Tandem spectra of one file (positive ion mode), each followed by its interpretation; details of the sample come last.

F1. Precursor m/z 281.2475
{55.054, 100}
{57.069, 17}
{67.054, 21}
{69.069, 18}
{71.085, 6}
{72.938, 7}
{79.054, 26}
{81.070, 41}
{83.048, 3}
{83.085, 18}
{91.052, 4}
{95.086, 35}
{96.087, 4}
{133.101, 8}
Composition C18H33O2+; not identified further. Class: Fatty Acyls. Retention time: 565 s.
Assigned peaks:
55.054 = C4H7+
57.069 = C4H9+
67.054 = C5H7+
69.069 = C5H9+
71.085 = C5H11+
79.054 = C6H7+
81.070 = C6H9+
83.085 = C6H11+
95.086 = C7H11+
133.101 = C10H13+

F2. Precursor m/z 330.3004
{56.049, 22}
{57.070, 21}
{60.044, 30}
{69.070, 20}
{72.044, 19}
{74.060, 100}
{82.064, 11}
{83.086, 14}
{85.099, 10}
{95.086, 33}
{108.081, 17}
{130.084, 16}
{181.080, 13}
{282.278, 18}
Composition C19H40NO3+; not identified further. Retention time: 543 s.
Assigned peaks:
56.049 = C3H6N+
57.070 = C4H9+
60.044 = C2H6NO+
69.070 = C5H9+
72.044 = C3H6NO+
74.060 = C3H8NO+
95.086 = C7H11+
108.081 = C7H10N+

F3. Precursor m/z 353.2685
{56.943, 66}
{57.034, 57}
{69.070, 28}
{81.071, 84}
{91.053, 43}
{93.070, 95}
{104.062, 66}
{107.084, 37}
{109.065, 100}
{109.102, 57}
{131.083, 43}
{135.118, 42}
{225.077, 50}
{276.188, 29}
Composition C21H37O4+; not identified further. Retention time: 564 s.
Assigned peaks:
57.034 = C3H5O+
69.070 = C5H9+
81.071 = C6H9+
93.070 = C7H9+
104.062 = C8H8+•
109.065 = C7H9O+
109.102 = C8H13+

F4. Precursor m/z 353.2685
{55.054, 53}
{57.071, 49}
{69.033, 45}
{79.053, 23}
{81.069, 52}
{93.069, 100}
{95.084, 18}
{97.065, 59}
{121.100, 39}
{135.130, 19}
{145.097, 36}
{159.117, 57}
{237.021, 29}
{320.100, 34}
Composition C21H37O4+; not identified further. Retention time: 547 s.
Assigned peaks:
55.054 = C4H7+
57.071 = C4H9+
69.033 = C4H5O+
79.053 = C6H7+
93.069 = C7H9+
95.084 = C7H11+
97.065 = C6H9O+
121.100 = C9H13+
159.117 = C12H15+

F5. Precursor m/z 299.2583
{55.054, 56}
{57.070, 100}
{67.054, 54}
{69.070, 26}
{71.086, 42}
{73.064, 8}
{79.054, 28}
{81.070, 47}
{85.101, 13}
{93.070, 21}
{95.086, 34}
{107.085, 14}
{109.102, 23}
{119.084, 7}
Composition C18H35O3+; not identified further. Retention time: 565 s.
Assigned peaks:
55.054 = C4H7+
57.070 = C4H9+
67.054 = C5H7+
69.070 = C5H9+
71.086 = C5H11+
73.064 = C4H9O+
79.054 = C6H7+
81.070 = C6H9+
85.101 = C6H13+
93.070 = C7H9+
95.086 = C7H11+
107.085 = C8H11+
109.102 = C8H13+

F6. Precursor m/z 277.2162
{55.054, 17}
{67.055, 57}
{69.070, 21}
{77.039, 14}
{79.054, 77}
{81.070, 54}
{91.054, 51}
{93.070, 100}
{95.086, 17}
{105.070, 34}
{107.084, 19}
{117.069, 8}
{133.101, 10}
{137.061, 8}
Composition C18H29O2+; not identified further. Retention time: 560 s.
Assigned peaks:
55.054 = C4H7+
67.055 = C5H7+
69.070 = C5H9+
77.039 = C6H5+
79.054 = C6H7+
81.070 = C6H9+
91.054 = C7H7+
93.070 = C7H9+
95.086 = C7H11+
105.070 = C8H9+
107.084 = C8H11+
117.069 = C9H9+
133.101 = C10H13+

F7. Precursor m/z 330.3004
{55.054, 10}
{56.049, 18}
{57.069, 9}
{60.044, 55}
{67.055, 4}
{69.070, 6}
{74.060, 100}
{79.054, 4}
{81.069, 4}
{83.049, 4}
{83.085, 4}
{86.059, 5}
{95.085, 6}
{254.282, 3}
Composition C19H40NO3+; not identified further. Retention time: 537 s.
Assigned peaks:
55.054 = C4H7+
56.049 = C3H6N+
57.069 = C4H9+
60.044 = C2H6NO+
69.070 = C5H9+
74.060 = C3H8NO+
83.049 = C5H7O+
83.085 = C6H11+
86.059 = C4H8NO+
95.085 = C7H11+

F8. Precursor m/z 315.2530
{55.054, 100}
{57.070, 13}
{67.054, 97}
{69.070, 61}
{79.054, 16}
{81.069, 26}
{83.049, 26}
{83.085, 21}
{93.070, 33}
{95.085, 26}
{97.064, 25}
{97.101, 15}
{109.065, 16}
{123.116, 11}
C18H35O4+; most likely C18H34O4 as [M+H]+. No structure assigned. Retention time: 528 s.
Assigned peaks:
55.054 = C4H7+
57.070 = C4H9+
67.054 = C5H7+
69.070 = C5H9+
79.054 = C6H7+
81.069 = C6H9+
83.049 = C5H7O+
83.085 = C6H11+
93.070 = C7H9+
95.085 = C7H11+
97.064 = C6H9O+
97.101 = C7H13+
109.065 = C7H9O+
123.116 = C9H15+

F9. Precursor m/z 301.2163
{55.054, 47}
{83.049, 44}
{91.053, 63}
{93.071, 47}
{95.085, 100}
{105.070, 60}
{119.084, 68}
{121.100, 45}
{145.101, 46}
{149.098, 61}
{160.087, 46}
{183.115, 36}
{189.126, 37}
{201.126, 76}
Composition C20H29O2+; not identified further. Retention time: 537 s.
Candidates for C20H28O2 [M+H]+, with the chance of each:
0.10 Etynodiol, C#CC1(O)CCC2C3CCC4=CC(O)CCC4C3CCC21C
0.90 other
Assigned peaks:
55.054 = C4H7+
83.049 = C5H7O+
91.053 = C7H7+
93.071 = C7H9+
95.085 = C7H11+
105.070 = C8H9+
121.100 = C9H13+
145.101 = C11H13+
189.126 = C13H17O+

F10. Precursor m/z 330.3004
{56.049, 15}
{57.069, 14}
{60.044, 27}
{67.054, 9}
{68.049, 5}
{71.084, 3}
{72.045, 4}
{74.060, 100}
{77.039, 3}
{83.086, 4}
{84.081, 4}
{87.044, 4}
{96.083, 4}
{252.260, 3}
Composition C19H40NO3+; not identified further. Retention time: 540 s.
Assigned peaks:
56.049 = C3H6N+
57.069 = C4H9+
60.044 = C2H6NO+
67.054 = C5H7+
68.049 = C4H6N+
74.060 = C3H8NO+

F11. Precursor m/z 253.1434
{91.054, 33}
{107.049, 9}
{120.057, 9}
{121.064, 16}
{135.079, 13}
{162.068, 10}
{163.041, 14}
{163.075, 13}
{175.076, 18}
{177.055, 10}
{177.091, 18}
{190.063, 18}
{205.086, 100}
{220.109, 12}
C14H21O4+; most likely C14H20O4 as [M+H]+. No structure assigned. Retention time: 557 s.
Candidates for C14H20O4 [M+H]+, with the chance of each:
0.06 COc1cc(OC)c(C(=O)C(C)C)c(OC)c1C
0.06 COc1c(C)c(O)c(C(=O)C(C)C)c(OC)c1C
0.88 other
Assigned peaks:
91.054 = C7H7+
107.049 = C7H7O+
121.064 = C8H9O+
163.075 = C10H11O2+ (loss of C4H10O2)
175.076 = C11H11O2+ (loss of C3H10O2)
177.091 = C11H13O2+ (loss of C3H8O2)
205.086 = C12H13O3+ (loss of C2H8O)
220.109 = C13H16O3+•

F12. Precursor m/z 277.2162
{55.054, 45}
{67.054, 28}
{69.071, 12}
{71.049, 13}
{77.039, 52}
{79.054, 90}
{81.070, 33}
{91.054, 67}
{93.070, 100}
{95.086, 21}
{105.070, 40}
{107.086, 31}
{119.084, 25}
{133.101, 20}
Composition C18H29O2+; not identified further. Retention time: 562 s.
Assigned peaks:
55.054 = C4H7+
67.054 = C5H7+
69.071 = C5H9+
71.049 = C4H7O+
77.039 = C6H5+
79.054 = C6H7+
81.070 = C6H9+
91.054 = C7H7+
93.070 = C7H9+
95.086 = C7H11+
105.070 = C8H9+
107.086 = C8H11+
133.101 = C10H13+

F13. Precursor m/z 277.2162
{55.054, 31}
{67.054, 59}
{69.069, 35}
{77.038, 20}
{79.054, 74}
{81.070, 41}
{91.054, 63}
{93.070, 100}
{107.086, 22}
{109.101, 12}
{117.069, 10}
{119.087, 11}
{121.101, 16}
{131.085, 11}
Composition C18H29O2+; not identified further. Retention time: 565 s.
Assigned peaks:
55.054 = C4H7+
67.054 = C5H7+
69.069 = C5H9+
77.038 = C6H5+
79.054 = C6H7+
81.070 = C6H9+
91.054 = C7H7+
93.070 = C7H9+
107.086 = C8H11+
109.101 = C8H13+
117.069 = C9H9+
121.101 = C9H13+
131.085 = C10H11+

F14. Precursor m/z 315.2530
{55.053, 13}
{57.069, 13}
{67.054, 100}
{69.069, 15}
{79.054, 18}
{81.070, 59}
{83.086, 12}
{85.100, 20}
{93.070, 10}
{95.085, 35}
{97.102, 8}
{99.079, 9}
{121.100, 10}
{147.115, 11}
C18H35O4+; most likely C18H34O4 as [M+H]+. No structure assigned. Class: Fatty Acyls. Retention time: 520 s.
Assigned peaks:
55.053 = C4H7+
67.054 = C5H7+
69.069 = C5H9+
79.054 = C6H7+
81.070 = C6H9+
83.086 = C6H11+
93.070 = C7H9+
95.085 = C7H11+
97.102 = C7H13+
121.100 = C9H13+

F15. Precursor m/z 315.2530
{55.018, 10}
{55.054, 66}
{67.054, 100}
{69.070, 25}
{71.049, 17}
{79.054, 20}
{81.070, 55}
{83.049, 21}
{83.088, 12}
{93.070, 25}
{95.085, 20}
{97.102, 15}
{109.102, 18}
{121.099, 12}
C18H35O4+; most likely C18H34O4 as [M+H]+. No structure assigned. Class: Fatty Acyls. Retention time: 527 s.
Assigned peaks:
55.018 = C3H3O+
55.054 = C4H7+
67.054 = C5H7+
69.070 = C5H9+
71.049 = C4H7O+
79.054 = C6H7+
81.070 = C6H9+
83.049 = C5H7O+
93.070 = C7H9+
95.085 = C7H11+
97.102 = C7H13+

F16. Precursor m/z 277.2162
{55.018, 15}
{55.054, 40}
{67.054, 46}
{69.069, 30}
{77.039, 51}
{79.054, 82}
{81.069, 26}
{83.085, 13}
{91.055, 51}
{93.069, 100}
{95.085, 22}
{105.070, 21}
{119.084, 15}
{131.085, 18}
Composition C18H29O2+; not identified further. Retention time: 563 s.
Assigned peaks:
55.018 = C3H3O+
55.054 = C4H7+
67.054 = C5H7+
69.069 = C5H9+
77.039 = C6H5+
79.054 = C6H7+
81.069 = C6H9+
83.085 = C6H11+
91.055 = C7H7+
93.069 = C7H9+
95.085 = C7H11+
105.070 = C8H9+
131.085 = C10H11+

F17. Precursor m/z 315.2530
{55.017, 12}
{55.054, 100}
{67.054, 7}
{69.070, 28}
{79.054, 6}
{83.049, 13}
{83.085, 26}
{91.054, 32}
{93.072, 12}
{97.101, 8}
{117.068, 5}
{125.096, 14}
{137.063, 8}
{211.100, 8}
Composition C18H35O4+; not identified further. Class: Fatty Acyls. Retention time: 566 s.
Assigned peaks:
55.017 = C3H3O+
55.054 = C4H7+
67.054 = C5H7+
69.070 = C5H9+
79.054 = C6H7+
83.049 = C5H7O+
83.085 = C6H11+
91.054 = C7H7+
97.101 = C7H13+
125.096 = C8H13O+

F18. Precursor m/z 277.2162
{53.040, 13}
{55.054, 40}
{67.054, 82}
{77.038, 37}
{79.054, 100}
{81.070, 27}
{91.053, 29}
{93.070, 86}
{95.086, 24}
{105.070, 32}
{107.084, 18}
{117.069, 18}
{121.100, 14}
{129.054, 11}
Composition C18H29O2+; not identified further. Retention time: 568 s.
Assigned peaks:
55.054 = C4H7+
67.054 = C5H7+
77.038 = C6H5+
79.054 = C6H7+
81.070 = C6H9+
91.053 = C7H7+
93.070 = C7H9+
95.086 = C7H11+
105.070 = C8H9+
117.069 = C9H9+
121.100 = C9H13+

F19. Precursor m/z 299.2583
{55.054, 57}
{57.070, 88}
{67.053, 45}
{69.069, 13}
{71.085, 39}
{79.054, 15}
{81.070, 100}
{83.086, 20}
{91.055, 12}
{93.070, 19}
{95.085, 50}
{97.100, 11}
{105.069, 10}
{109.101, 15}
Composition C18H35O3+; not identified further. Retention time: 567 s.
Assigned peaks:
55.054 = C4H7+
57.070 = C4H9+
67.053 = C5H7+
69.069 = C5H9+
71.085 = C5H11+
79.054 = C6H7+
81.070 = C6H9+
83.086 = C6H11+
91.055 = C7H7+
93.070 = C7H9+
95.085 = C7H11+
105.069 = C8H9+
109.101 = C8H13+

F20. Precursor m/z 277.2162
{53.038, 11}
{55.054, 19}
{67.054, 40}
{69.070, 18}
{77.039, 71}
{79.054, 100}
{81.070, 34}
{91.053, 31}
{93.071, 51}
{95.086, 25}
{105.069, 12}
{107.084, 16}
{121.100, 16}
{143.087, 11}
Composition C18H29O2+; not identified further. Retention time: 569 s.
Assigned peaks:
53.038 = C4H5+
55.054 = C4H7+
67.054 = C5H7+
69.070 = C5H9+
77.039 = C6H5+
79.054 = C6H7+
81.070 = C6H9+
91.053 = C7H7+
95.086 = C7H11+
105.069 = C8H9+
121.100 = C9H13+

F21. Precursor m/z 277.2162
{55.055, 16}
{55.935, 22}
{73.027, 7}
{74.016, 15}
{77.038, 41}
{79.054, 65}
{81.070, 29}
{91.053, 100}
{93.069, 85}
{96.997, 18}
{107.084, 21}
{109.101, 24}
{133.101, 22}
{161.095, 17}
Composition C18H29O2+; not identified further. Retention time: 571 s.
Assigned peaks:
55.055 = C4H7+
77.038 = C6H5+
79.054 = C6H7+
81.070 = C6H9+
91.053 = C7H7+
93.069 = C7H9+
109.101 = C8H13+
133.101 = C10H13+
161.095 = C11H13O+

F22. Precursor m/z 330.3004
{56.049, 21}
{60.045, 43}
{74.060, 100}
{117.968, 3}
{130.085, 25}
Composition C19H40NO3+; not identified further. Retention time: 545 s.
Assigned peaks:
56.049 = C3H6N+
60.045 = C2H6NO+
74.060 = C3H8NO+

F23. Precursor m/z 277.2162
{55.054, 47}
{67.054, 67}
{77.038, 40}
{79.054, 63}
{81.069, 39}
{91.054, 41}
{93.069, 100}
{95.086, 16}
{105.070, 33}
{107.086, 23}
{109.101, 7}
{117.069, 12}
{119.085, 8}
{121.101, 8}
Composition C18H29O2+; not identified further. Retention time: 566 s.
Assigned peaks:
55.054 = C4H7+
67.054 = C5H7+
77.038 = C6H5+
79.054 = C6H7+
81.069 = C6H9+
91.054 = C7H7+
93.069 = C7H9+
95.086 = C7H11+
105.070 = C8H9+
107.086 = C8H11+
109.101 = C8H13+
117.069 = C9H9+
119.085 = C9H11+
121.101 = C9H13+

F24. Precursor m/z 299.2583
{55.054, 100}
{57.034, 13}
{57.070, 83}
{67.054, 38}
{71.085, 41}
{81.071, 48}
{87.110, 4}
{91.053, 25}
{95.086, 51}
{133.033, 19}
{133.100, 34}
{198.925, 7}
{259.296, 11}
Composition C18H35O3+; not identified further. Retention time: 569 s.
Assigned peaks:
55.054 = C4H7+
57.034 = C3H5O+
57.070 = C4H9+
67.054 = C5H7+
71.085 = C5H11+
81.071 = C6H9+
91.053 = C7H7+
95.086 = C7H11+

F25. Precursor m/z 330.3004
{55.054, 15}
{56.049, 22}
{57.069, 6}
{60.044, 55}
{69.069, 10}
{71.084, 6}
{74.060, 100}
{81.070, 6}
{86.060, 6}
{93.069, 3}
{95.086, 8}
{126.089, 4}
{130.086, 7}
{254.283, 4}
Composition C19H40NO3+; not identified further. Retention time: 539 s.
Assigned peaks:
55.054 = C4H7+
56.049 = C3H6N+
57.069 = C4H9+
60.044 = C2H6NO+
69.069 = C5H9+
71.084 = C5H11+
74.060 = C3H8NO+
81.070 = C6H9+
86.060 = C4H8NO+
95.086 = C7H11+
130.086 = C6H12NO2+

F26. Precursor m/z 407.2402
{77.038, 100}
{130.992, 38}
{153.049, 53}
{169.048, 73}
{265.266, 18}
Unknown. Retention time: 538 s.

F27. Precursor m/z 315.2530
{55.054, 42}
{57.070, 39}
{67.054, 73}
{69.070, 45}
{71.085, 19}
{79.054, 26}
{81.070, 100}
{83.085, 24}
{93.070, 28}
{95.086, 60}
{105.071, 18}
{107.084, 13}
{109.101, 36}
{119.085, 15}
C18H35O4+; most likely C18H34O4 as [M+H]+. No structure assigned. Class: Fatty Acyls. Retention time: 518 s.
Assigned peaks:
55.054 = C4H7+
57.070 = C4H9+
67.054 = C5H7+
69.070 = C5H9+
71.085 = C5H11+
79.054 = C6H7+
81.070 = C6H9+
83.085 = C6H11+
93.070 = C7H9+
95.086 = C7H11+
105.071 = C8H9+
109.101 = C8H13+
119.085 = C9H11+

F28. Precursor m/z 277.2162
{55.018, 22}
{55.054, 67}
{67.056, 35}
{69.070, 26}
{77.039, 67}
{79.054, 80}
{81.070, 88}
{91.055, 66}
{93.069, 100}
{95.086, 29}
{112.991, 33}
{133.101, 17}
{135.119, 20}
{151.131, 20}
Composition C18H29O2+; not identified further. Retention time: 570 s.
Assigned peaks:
55.018 = C3H3O+
55.054 = C4H7+
69.070 = C5H9+
77.039 = C6H5+
79.054 = C6H7+
81.070 = C6H9+
91.055 = C7H7+
93.069 = C7H9+
95.086 = C7H11+
133.101 = C10H13+

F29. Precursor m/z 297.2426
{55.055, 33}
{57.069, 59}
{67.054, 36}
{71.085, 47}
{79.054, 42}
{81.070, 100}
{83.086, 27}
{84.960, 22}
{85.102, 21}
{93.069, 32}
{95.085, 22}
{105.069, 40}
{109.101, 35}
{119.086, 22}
Composition C18H33O3+; not identified further. Retention time: 519 s.
Assigned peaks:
57.069 = C4H9+
67.054 = C5H7+
71.085 = C5H11+
79.054 = C6H7+
81.070 = C6H9+
83.086 = C6H11+
93.069 = C7H9+
95.085 = C7H11+
105.069 = C8H9+
109.101 = C8H13+
119.086 = C9H11+

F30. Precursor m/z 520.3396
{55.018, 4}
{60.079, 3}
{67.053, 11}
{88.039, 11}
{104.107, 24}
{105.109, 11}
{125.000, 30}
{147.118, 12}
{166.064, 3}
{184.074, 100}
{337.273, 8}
LPC 18:2, C26H50NO7P, [M+H]+; lysophosphatidylcholine by its class-specific fragments. Double-bond position and branching are not determined. Retention time: 571 s.
Assigned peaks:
67.053 = C5H7+
88.039 = C3H6NO2+
104.107 = C5H14NO+
125.000 = C2H6O4P+
184.074 = C5H15NO4P+
337.273 = C21H37O3+

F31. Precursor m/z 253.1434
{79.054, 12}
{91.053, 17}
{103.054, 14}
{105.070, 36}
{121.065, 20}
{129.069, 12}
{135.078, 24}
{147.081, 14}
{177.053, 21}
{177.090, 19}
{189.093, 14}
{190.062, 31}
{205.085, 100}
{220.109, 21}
C14H21O4+; most likely C14H20O4 as [M+H]+. No structure assigned. Class: Organooxygen compounds. Retention time: 555 s.
Assigned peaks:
79.054 = C6H7+
91.053 = C7H7+
103.054 = C8H7+
105.070 = C8H9+
121.065 = C8H9O+
177.090 = C11H13O2+ (loss of C3H8O2)
205.085 = C12H13O3+ (loss of C2H8O)
220.109 = C13H16O3+•

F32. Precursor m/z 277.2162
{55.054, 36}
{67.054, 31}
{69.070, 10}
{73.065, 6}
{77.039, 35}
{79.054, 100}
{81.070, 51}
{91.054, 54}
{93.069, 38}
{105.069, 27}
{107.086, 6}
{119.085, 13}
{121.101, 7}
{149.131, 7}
Composition C18H29O2+; not identified further. Retention time: 561 s.
Assigned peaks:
55.054 = C4H7+
67.054 = C5H7+
69.070 = C5H9+
73.065 = C4H9O+
77.039 = C6H5+
79.054 = C6H7+
81.070 = C6H9+
91.054 = C7H7+
93.069 = C7H9+
105.069 = C8H9+
107.086 = C8H11+
119.085 = C9H11+
121.101 = C9H13+
149.131 = C11H17+

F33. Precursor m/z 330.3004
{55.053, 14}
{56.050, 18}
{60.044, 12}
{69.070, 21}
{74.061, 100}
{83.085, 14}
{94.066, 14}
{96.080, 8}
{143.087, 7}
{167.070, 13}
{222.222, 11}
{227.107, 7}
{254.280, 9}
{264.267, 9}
Composition C19H40NO3+; not identified further. Retention time: 541 s.
Assigned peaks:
55.053 = C4H7+
56.050 = C3H6N+
60.044 = C2H6NO+
69.070 = C5H9+
74.061 = C3H8NO+
83.085 = C6H11+
94.066 = C6H8N+
96.080 = C6H10N+

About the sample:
Sample origin: Austrobuxus carunculatus
Preparation in this study: Fruit extracted with ethyl acetate; Agilent 6540 Q-TOF LC-MS/MS, DDA, positive ionisation.
Sample metadata: material: fruit; method: Agilent 6540 Q-TOF, DDA, positive mode; extract: ethyl acetate
Study: Austrobuxus carunculatus submission
Tags: Plant, Austrobuxus, Natural Product, Picrodendraceae
